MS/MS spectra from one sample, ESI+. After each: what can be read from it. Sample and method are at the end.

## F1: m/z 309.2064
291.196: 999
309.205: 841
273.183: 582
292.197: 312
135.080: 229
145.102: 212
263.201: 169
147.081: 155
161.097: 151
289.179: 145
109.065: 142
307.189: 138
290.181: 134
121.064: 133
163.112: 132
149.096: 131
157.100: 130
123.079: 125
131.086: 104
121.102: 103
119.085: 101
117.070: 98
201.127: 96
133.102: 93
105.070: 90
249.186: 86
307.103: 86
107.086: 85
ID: Composition C18H29O4+; not identified further. Estimated probability 1.00. Retention 2.8 min.
Fragment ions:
m/z 105.070 C8H9+
m/z 107.086 C8H11+
m/z 109.065 C7H9O+
m/z 117.070 C9H9+
m/z 119.085 C9H11+
m/z 121.102 C9H13+
m/z 131.086 C10H11+
m/z 133.102 C10H13+
m/z 135.080 C9H11O+
m/z 145.102 C11H13+
m/z 147.081 C10H11O+
m/z 149.096 C10H13O+
m/z 157.100 C12H13+
m/z 161.097 C11H13O+
m/z 163.112 C11H15O+
m/z 249.186 C16H25O2+
m/z 263.201 C17H27O2+
m/z 273.183 C18H25O2+
m/z 291.196 C18H27O3+
m/z 309.205 precursor

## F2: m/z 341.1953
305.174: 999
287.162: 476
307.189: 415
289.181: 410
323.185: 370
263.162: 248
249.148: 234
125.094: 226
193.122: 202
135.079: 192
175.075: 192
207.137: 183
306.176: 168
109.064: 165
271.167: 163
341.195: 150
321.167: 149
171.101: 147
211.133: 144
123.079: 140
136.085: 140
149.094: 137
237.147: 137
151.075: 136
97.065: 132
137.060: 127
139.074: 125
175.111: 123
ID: Tentative composition C18H29O6+. Estimated probability 0.80. Retention 2.9 min.
Fragment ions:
m/z 97.065 C6H9O+
m/z 109.064 C7H9O+
m/z 123.079 C8H11O+
m/z 135.079 C9H11O+
m/z 137.060 C8H9O2+
m/z 139.074 C8H11O2+
m/z 151.075 C9H11O2+
m/z 171.101 C9H15O3+
m/z 175.075 C11H11O2+
m/z 175.111 C12H15O+
m/z 193.122 C12H17O2+
m/z 207.137 C13H19O2+
m/z 211.133 C12H19O3+
m/z 237.147 C14H21O3+
m/z 249.148 C15H21O3+
m/z 263.162 C16H23O3+
m/z 287.162 C18H23O3+
m/z 305.174 C18H25O4+
m/z 323.185 C18H27O5+
m/z 341.195 precursor

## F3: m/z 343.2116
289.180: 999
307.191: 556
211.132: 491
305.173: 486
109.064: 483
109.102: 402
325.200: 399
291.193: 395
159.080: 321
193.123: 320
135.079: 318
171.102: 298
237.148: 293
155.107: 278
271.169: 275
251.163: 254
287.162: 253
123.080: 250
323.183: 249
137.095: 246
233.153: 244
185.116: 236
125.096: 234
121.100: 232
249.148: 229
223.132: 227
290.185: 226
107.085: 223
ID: Tentative composition C18H31O6+. Estimated probability 0.87. Retention 2.9 min.
Fragment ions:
m/z 107.085 C8H11+
m/z 109.064 C7H9O+
m/z 109.102 C8H13+
m/z 121.100 C9H13+
m/z 123.080 C8H11O+
m/z 125.096 C8H13O+
m/z 137.095 C9H13O+
m/z 155.107 C9H15O2+
m/z 159.080 C11H11O+
m/z 171.102 C9H15O3+
m/z 185.116 C10H17O3+
m/z 193.123 C12H17O2+
m/z 211.132 C12H19O3+
m/z 223.132 C13H19O3+
m/z 233.153 C15H21O2+
m/z 237.148 C14H21O3+
m/z 249.148 C15H21O3+
m/z 251.163 C15H23O3+
m/z 271.169 C18H23O2+
m/z 289.180 C18H25O3+
m/z 307.191 C18H27O4+
m/z 325.200 C18H29O5+

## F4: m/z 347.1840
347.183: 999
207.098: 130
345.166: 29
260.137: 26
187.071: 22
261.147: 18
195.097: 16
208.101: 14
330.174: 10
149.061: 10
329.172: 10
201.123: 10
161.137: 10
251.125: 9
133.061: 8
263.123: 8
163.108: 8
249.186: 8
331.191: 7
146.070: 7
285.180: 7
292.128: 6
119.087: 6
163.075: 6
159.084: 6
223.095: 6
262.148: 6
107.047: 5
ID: Composition C18H28NaO5+; not identified further. Another ion of the same compound would help confirm this. Estimated probability 0.91. Retention 3.4 min.
Fragment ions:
m/z 107.047 C5H8NaO+
m/z 133.061 C7H10NaO+
m/z 163.075 C10H11O2+
m/z 207.098 C10H16NaO3+
m/z 249.186 C16H25O2+
m/z 251.125 C12H20NaO4+
m/z 260.137 C14H21NaO3+•
m/z 261.147 C14H22NaO3+
m/z 329.172 C18H26NaO4+
m/z 347.183 precursor

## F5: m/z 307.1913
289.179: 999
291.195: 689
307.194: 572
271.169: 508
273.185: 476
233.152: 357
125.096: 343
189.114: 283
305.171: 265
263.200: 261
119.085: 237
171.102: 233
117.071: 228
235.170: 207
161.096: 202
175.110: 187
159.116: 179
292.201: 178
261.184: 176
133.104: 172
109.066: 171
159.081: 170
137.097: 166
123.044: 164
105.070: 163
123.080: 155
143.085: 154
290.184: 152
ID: No annotation. Retention 3.5 min.

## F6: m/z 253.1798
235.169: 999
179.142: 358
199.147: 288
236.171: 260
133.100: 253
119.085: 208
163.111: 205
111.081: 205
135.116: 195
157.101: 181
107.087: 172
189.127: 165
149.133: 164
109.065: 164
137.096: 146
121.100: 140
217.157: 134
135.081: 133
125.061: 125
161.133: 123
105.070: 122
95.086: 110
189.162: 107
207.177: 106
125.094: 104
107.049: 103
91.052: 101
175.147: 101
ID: Likely formula C15H24O3 ([M+H]+, ion C15H25O3+). Estimated probability 0.91. Retention 3.8 min.
Fragment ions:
m/z 95.086 C7H11+
m/z 105.070 C8H9+
m/z 107.049 C7H7O+
m/z 107.087 C8H11+
m/z 109.065 C7H9O+
m/z 111.081 C7H11O+
m/z 119.085 C9H11+
m/z 125.061 C7H9O2+
m/z 135.081 C9H11O+
m/z 135.116 C10H15+
m/z 137.096 C9H13O+
m/z 149.133 C11H17+
m/z 157.101 C12H13+
m/z 161.133 C12H17+
m/z 163.111 C11H15O+
m/z 175.147 C13H19+
m/z 179.142 C12H19O+
m/z 189.127 C13H17O+
m/z 199.147 C15H19+
m/z 217.157 C15H21O+
m/z 235.169 C15H23O2+

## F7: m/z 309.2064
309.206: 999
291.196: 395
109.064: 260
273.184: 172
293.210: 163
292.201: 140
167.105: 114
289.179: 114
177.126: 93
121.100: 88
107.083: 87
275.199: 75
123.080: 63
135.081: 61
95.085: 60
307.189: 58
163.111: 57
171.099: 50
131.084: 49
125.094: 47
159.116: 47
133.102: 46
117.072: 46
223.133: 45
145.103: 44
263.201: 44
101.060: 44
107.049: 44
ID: Composition C18H29O4+; not identified further. Estimated probability 0.99. Retention 4.1 min.
Fragment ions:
m/z 95.085 C7H11+
m/z 101.060 C5H9O2+
m/z 107.049 C7H7O+
m/z 109.064 C7H9O+
m/z 123.080 C8H11O+
m/z 133.102 C10H13+
m/z 135.081 C9H11O+
m/z 159.116 C12H15+
m/z 163.111 C11H15O+
m/z 177.126 C12H17O+
m/z 223.133 C13H19O3+
m/z 263.201 C17H27O2+
m/z 273.184 C18H25O2+
m/z 291.196 C18H27O3+
m/z 309.206 precursor

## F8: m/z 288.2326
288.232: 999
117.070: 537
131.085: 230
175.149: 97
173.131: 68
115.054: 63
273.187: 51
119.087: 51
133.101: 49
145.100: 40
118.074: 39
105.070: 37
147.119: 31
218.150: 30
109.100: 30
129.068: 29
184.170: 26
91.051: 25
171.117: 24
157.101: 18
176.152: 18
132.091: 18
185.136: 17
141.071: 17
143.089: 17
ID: Composition C19H30NO+; not identified further. Estimated probability 1.00. Retention 4.3 min.
Fragment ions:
m/z 105.070 C8H9+
m/z 115.054 C9H7+
m/z 117.070 C9H9+
m/z 119.087 C9H11+
m/z 131.085 C10H11+
m/z 133.101 C10H13+
m/z 171.117 C13H15+
m/z 175.149 C13H19+
m/z 184.170 C11H22NO+
m/z 288.232 precursor

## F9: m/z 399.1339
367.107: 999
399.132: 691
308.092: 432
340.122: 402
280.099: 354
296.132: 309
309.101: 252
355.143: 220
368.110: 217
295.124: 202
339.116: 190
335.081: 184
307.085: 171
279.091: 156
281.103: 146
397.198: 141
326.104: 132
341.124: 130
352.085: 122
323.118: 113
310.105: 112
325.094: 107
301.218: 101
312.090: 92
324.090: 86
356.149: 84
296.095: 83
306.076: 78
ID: Likely formula C24H18N2O4 ([M+H]+, ion C24H19N2O4+). Estimated probability 0.95. Retention 4.4 min.
Fragment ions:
m/z 279.091 C20H11N2+
m/z 280.099 C20H12N2+•
m/z 295.124 C21H15N2+
m/z 296.132 C21H16N2+•
m/z 306.076 C18H12NO4+
m/z 307.085 C21H11N2O+
m/z 308.092 C18H14NO4+
m/z 309.101 C21H13N2O+
m/z 323.118 C22H15N2O+
m/z 326.104 C21H14N2O2+•
m/z 340.122 C22H16N2O2+•
m/z 352.085 C22H12N2O3+•
m/z 355.143 C23H19N2O2+
m/z 367.107 C23H15N2O3+
m/z 399.132 precursor

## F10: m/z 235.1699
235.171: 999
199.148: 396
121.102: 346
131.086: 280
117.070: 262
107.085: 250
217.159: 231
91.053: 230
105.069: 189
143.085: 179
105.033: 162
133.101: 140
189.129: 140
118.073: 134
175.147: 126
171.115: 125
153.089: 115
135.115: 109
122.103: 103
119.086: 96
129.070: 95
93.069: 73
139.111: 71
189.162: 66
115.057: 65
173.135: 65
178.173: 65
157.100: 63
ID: Composition C15H23O2+; not identified further. Estimated probability 1.00. Retention 4.9 min.
Candidates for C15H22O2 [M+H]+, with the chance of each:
9-phenyl nonanoic acid, O=C(O)CCCCCCCCc1ccccc1: 0.33
something else: 0.67
Fragment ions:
m/z 91.053 C7H7+
m/z 93.069 C7H9+
m/z 105.033 C7H5O+
m/z 105.069 C8H9+
m/z 107.085 C8H11+
m/z 117.070 C9H9+
m/z 119.086 C9H11+
m/z 121.102 C9H13+
m/z 129.070 C10H9+
m/z 131.086 C10H11+
m/z 133.101 C10H13+
m/z 175.147 C13H19+
m/z 199.148 C15H19+
m/z 217.159 C15H21O+
m/z 235.171 precursor

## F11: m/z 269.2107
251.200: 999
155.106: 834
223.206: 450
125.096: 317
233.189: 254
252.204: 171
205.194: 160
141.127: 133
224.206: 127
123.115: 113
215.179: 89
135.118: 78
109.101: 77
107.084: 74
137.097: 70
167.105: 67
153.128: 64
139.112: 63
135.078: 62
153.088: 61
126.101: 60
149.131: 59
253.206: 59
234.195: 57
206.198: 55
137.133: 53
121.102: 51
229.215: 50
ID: Composition C16H29O3+; not identified further. Estimated probability 1.00. Retention 4.9 min.
Fragment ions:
m/z 107.084 C8H11+
m/z 109.101 C8H13+
m/z 121.102 C9H13+
m/z 125.096 C8H13O+
m/z 137.097 C9H13O+
m/z 137.133 C10H17+
m/z 139.112 C9H15O+
m/z 141.127 C9H17O+
m/z 149.131 C11H17+
m/z 155.106 C9H15O2+
m/z 205.194 C15H25+
m/z 215.179 C16H23+
m/z 223.206 C15H27O+
m/z 233.189 C16H25O+
m/z 251.200 C16H27O2+

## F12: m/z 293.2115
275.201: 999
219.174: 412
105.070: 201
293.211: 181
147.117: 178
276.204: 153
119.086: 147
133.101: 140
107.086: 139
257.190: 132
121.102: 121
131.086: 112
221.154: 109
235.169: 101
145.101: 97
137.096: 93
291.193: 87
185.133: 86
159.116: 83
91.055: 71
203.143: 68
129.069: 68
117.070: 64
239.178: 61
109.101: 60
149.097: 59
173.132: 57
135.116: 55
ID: Composition C18H29O3+; not identified further. Estimated probability 1.00. Retention 5.0 min.
Fragment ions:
m/z 91.055 C7H7+
m/z 105.070 C8H9+
m/z 107.086 C8H11+
m/z 109.101 C8H13+
m/z 117.070 C9H9+
m/z 119.086 C9H11+
m/z 121.102 C9H13+
m/z 129.069 C10H9+
m/z 131.086 C10H11+
m/z 133.101 C10H13+
m/z 135.116 C10H15+
m/z 137.096 C9H13O+
m/z 145.101 C11H13+
m/z 147.117 C11H15+
m/z 149.097 C10H13O+
m/z 159.116 C12H15+
m/z 173.132 C13H17+
m/z 203.143 C14H19O+
m/z 219.174 C15H23O+
m/z 221.154 C14H21O2+
m/z 235.169 C15H23O2+
m/z 239.178 C18H23+
m/z 257.190 C18H25O+
m/z 275.201 C18H27O2+
m/z 293.211 precursor

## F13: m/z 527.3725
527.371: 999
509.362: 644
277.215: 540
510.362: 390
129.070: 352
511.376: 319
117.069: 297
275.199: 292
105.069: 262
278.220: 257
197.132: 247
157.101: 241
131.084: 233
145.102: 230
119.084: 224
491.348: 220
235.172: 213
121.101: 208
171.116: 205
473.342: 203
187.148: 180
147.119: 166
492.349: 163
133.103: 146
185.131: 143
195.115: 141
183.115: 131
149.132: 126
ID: Composition C33H51O5+; not identified further. Estimated probability 0.94. Retention 5.0 min.
Fragment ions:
m/z 105.069 C8H9+
m/z 121.101 C9H13+
m/z 129.070 C10H9+
m/z 131.084 C10H11+
m/z 145.102 C11H13+
m/z 149.132 C11H17+
m/z 157.101 C12H13+
m/z 171.116 C13H15+
m/z 187.148 C14H19+
m/z 195.115 C15H15+
m/z 197.132 C15H17+
m/z 275.199 C18H27O2+
m/z 277.215 C18H29O2+
m/z 473.342 C33H45O2+
m/z 509.362 C33H49O4+
m/z 527.371 precursor

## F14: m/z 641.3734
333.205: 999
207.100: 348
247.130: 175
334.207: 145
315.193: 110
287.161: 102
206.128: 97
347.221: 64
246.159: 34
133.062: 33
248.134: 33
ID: No confident match or formula. Retention 5.0 min.

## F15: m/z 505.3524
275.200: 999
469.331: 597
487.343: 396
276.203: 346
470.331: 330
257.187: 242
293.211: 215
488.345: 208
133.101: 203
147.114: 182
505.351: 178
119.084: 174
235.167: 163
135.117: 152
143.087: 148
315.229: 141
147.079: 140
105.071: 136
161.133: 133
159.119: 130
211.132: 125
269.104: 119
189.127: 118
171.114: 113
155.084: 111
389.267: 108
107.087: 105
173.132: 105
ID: Composition C30H49O6+; not identified further. Estimated probability 0.99. Retention 5.0 min.
Fragment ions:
m/z 105.071 C8H9+
m/z 119.084 C9H11+
m/z 133.101 C10H13+
m/z 135.117 C10H15+
m/z 161.133 C12H17+
m/z 173.132 C13H17+
m/z 189.127 C13H17O+
m/z 211.132 C12H19O3+
m/z 275.200 C18H27O2+
m/z 293.211 C18H29O3+
m/z 389.267 C24H37O4+
m/z 469.331 C30H45O4+
m/z 487.343 C30H47O5+
m/z 505.351 precursor

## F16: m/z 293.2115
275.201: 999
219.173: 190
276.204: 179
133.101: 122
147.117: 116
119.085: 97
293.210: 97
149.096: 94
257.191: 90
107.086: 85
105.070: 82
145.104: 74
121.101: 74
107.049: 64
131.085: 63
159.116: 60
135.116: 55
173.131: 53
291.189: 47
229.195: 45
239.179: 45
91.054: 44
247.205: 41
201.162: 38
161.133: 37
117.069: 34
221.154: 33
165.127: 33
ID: Composition C18H29O3+; not identified further. Estimated probability 1.00. Retention 5.4 min.
Candidates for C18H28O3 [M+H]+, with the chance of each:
FA 18:4+1O, CCC=CCC1C(=O)C=CC1CCCCCCCC(=O)O: 0.11
something else: 0.89
Fragment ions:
m/z 91.054 C7H7+
m/z 105.070 C8H9+
m/z 107.049 C7H7O+
m/z 107.086 C8H11+
m/z 119.085 C9H11+
m/z 121.101 C9H13+
m/z 131.085 C10H11+
m/z 133.101 C10H13+
m/z 135.116 C10H15+
m/z 147.117 C11H15+
m/z 149.096 C10H13O+
m/z 159.116 C12H15+
m/z 219.173 C15H23O+
m/z 229.195 C17H25+
m/z 239.179 C18H23+
m/z 247.205 C17H27O+
m/z 257.191 C18H25O+
m/z 275.201 C18H27O2+
m/z 293.210 precursor

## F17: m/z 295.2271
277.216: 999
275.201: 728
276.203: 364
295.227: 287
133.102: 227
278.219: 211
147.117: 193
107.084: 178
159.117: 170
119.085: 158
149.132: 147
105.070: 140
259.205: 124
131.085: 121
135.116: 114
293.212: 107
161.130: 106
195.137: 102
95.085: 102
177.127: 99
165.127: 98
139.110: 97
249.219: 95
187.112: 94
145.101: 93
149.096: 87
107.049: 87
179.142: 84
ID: Composition C18H31O3+; not identified further. Estimated probability 1.00. Retention 5.7 min.
Fragment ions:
m/z 95.085 C7H11+
m/z 105.070 C8H9+
m/z 107.049 C7H7O+
m/z 107.084 C8H11+
m/z 119.085 C9H11+
m/z 131.085 C10H11+
m/z 133.102 C10H13+
m/z 135.116 C10H15+
m/z 145.101 C11H13+
m/z 147.117 C11H15+
m/z 149.096 C10H13O+
m/z 149.132 C11H17+
m/z 159.117 C12H15+
m/z 165.127 C11H17O+
m/z 177.127 C12H17O+
m/z 179.142 C12H19O+
m/z 195.137 C12H19O2+
m/z 259.205 C18H27O+
m/z 277.216 C18H29O2+
m/z 295.227 precursor

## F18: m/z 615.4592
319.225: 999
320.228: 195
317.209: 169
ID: Composition C36H64NaO6+; not identified further. Estimated probability 0.90. Retention 6.3 min.

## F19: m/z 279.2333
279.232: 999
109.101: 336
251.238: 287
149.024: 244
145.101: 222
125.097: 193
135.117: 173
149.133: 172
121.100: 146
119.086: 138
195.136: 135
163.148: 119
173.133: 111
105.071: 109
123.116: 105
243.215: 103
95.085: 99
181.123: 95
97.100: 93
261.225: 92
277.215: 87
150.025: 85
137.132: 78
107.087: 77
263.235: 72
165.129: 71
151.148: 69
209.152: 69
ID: Composition C18H31O2+; not identified further. Estimated probability 1.00. Retention 6.3 min.
Fragment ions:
m/z 95.085 C7H11+
m/z 105.071 C8H9+
m/z 109.101 C8H13+
m/z 119.086 C9H11+
m/z 123.116 C9H15+
m/z 125.097 C8H13O+
m/z 135.117 C10H15+
m/z 137.132 C10H17+
m/z 145.101 C11H13+
m/z 149.133 C11H17+
m/z 151.148 C11H19+
m/z 163.148 C12H19+
m/z 181.123 C11H17O2+
m/z 195.136 C12H19O2+
m/z 251.238 C17H31O+
m/z 279.232 precursor

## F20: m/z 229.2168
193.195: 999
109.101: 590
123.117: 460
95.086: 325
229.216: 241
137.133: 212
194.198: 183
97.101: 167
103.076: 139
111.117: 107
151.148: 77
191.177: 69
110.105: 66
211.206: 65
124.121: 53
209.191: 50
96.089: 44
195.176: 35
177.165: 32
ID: Composition C14H29O2+; not identified further. Estimated probability 1.00. Retention 7.2 min.
Fragment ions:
m/z 95.086 C7H11+
m/z 97.101 C7H13+
m/z 103.076 C5H11O2+
m/z 109.101 C8H13+
m/z 111.117 C8H15+
m/z 123.117 C9H15+
m/z 151.148 C11H19+
m/z 193.195 C14H25+
m/z 211.206 C14H27O+
m/z 229.216 precursor

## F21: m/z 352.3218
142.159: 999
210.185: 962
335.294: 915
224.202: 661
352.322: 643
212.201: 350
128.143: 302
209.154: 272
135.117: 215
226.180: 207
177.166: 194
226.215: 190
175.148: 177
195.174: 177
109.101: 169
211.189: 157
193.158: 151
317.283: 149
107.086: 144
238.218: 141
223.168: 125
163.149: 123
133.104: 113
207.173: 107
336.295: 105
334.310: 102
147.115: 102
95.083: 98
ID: Likely formula C22H41NO2 ([M+H]+, ion C22H42NO2+). Estimated probability 0.75. Retention 7.4 min.
Fragment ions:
m/z 107.086 C8H11+
m/z 109.101 C8H13+
m/z 128.143 C8H18N+
m/z 135.117 C10H15+
m/z 142.159 C9H20N+
m/z 163.149 C12H19+
m/z 175.148 C13H19+
m/z 193.158 C13H21O+
m/z 195.174 C13H23O+
m/z 207.173 C14H23O+
m/z 209.154 C13H21O2+
m/z 210.185 C13H24NO+
m/z 212.201 C13H26NO+
m/z 223.168 C14H23O2+
m/z 224.202 C14H26NO+
m/z 226.180 C13H24NO2+
m/z 226.215 C14H28NO+
m/z 317.283 C22H37O+
m/z 334.310 C22H40NO+
m/z 335.294 C22H39O2+
m/z 352.322 precursor

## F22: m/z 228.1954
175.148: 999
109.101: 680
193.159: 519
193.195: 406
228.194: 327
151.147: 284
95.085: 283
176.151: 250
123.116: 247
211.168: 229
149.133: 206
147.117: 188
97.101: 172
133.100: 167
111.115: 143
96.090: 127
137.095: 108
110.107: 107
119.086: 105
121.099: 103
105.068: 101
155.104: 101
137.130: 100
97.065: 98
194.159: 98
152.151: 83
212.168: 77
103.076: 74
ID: Composition C13H26NO2+; not identified further. Estimated probability 1.00. Retention 7.5 min.
Fragment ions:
m/z 95.085 C7H11+
m/z 97.065 C6H9O+
m/z 97.101 C7H13+
m/z 103.076 C5H11O2+
m/z 109.101 C8H13+
m/z 119.086 C9H11+
m/z 123.116 C9H15+
m/z 133.100 C10H13+
m/z 147.117 C11H15+
m/z 149.133 C11H17+
m/z 151.147 C11H19+
m/z 175.148 C13H19+
m/z 193.159 C13H21O+
m/z 211.168 C13H23O2+
m/z 228.194 precursor

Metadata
Organism: Cyanobacteria
Instrument: maXis
Title: Cyanobacteria Plate 32 33 34
